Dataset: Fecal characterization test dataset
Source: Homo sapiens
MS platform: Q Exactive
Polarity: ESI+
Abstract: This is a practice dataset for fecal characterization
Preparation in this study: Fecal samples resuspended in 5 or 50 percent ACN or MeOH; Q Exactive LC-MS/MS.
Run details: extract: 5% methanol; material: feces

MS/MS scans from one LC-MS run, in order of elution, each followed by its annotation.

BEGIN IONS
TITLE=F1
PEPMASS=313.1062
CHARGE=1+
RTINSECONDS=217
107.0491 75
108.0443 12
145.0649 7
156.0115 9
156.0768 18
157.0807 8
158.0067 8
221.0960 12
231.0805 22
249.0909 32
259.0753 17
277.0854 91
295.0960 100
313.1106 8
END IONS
Best ion formula, uncertain: C18H17O5+.
Fragment ions: 107.0491: C7H7O+ | 145.0649: C10H9O+ (loss of C8H8O4) | 221.0960: C16H13O+ (loss of C2H4O4) | 231.0805: C17H11O+ (loss of CH6O4) | 249.0909: C17H13O2+ (loss of CH2O2 + H2O) | 259.0753: C18H11O2+ (loss of 3 H2O) | 277.0854: C18H13O3+ (loss of 2 H2O) | 295.0960: C18H15O4+ (loss of H2O) | 313.1106: C18H17O5+ (precursor)

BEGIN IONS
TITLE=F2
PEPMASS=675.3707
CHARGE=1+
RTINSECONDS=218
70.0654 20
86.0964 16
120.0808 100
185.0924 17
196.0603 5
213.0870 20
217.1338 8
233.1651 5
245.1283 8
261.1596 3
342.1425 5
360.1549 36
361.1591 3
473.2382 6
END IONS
Ion C33H51N6O9+, likely [M+H]+ of C33H50N6O9; structure open.
Fragment ions: 70.0654: C4H8N+ | 86.0964: C5H12N+ | 120.0808: C8H10N+ | 185.0924: C8H13N2O3+ | 196.0603: C9H10NO4+ | 213.0870: C9H13N2O4+ | 217.1338: C13H17N2O+ | 233.1651: C14H21N2O+ | 245.1283: C14H17N2O2+ | 360.1549: C18H22N3O5+ | 473.2382: C24H33N4O6+

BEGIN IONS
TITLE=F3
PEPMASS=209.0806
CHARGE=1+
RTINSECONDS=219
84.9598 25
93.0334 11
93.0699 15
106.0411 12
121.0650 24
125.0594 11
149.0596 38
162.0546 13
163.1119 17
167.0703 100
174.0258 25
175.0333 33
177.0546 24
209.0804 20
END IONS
Composition C11H13O4+; not identified further.
Fragment ions: 93.0334: C6H5O+ (loss of C5H8O3) | 93.0699: C7H9+ (loss of C4H4O4) | 106.0411: C7H6O+• | 121.0650: C8H9O+ (loss of C3H4O3) | 125.0594: C7H9O2+ (loss of C4H4O2) | 149.0596: C9H9O2+ (loss of C2H4O2) | 167.0703: C9H11O3+ (loss of C2H2O) | 177.0546: C10H9O3+ (loss of CH4O) | 209.0804: C11H13O4+ (precursor)

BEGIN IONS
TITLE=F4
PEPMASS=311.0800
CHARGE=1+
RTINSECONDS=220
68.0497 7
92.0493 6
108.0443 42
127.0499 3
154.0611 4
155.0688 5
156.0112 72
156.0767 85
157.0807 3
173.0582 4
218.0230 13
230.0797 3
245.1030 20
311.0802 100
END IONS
Putatively Sulfadimethoxine (C12H14N4O4S, [M+H]+): COc1cc(NS(=O)(=O)c2ccc(N)cc2)nc(OC)n1 Ambiguous: Sulfadoxine (COc1ncnc(NS(=O)(=O)c2ccc(N)cc2)c1OC) fits too. Class: Benzenoids / Benzene and substituted derivatives.
Fragment ions: 92.0493: C6H6N+ | 108.0443: C6H6NO+ | 127.0499: C5H7N2O2+ (loss of C7H8N2O2S) | 154.0611: C6H8N3O2+ (loss of C6H7NO2S) | 156.0112: C6H6NO2S+ (loss of C6H9N3O2) | 156.0767: C6H10N3O2+ (loss of C6H5NO2S) | 218.0230: C6H8N3O4S+ (loss of C6H7N) | 245.1030: C12H13N4O2+ (loss of H2O2S) | 311.0802: C12H15N4O4S+ (precursor)

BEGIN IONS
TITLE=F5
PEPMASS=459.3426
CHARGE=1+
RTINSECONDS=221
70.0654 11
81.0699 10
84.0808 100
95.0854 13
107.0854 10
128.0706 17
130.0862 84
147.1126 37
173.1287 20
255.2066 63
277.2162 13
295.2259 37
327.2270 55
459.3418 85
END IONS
Ion C24H47N2O6+, likely [M+H]+ of C24H46N2O6; structure open. Likely class: Carboxylic acids and derivatives.
Fragment ions: 70.0654: C4H8N+ | 81.0699: C6H9+ | 84.0808: C5H10N+ | 95.0854: C7H11+ | 107.0854: C8H11+ | 128.0706: C6H10NO2+ | 130.0862: C6H12NO2+ | 147.1126: C6H15N2O2+ | 173.1287: C8H17N2O2+ | 255.2066: C14H27N2O2+ | 295.2259: C18H31O3+ (loss of C6H16N2O3) | 327.2270: C17H31N2O4+ (loss of C7H16O2) | 459.3418: C24H47N2O6+ (precursor)
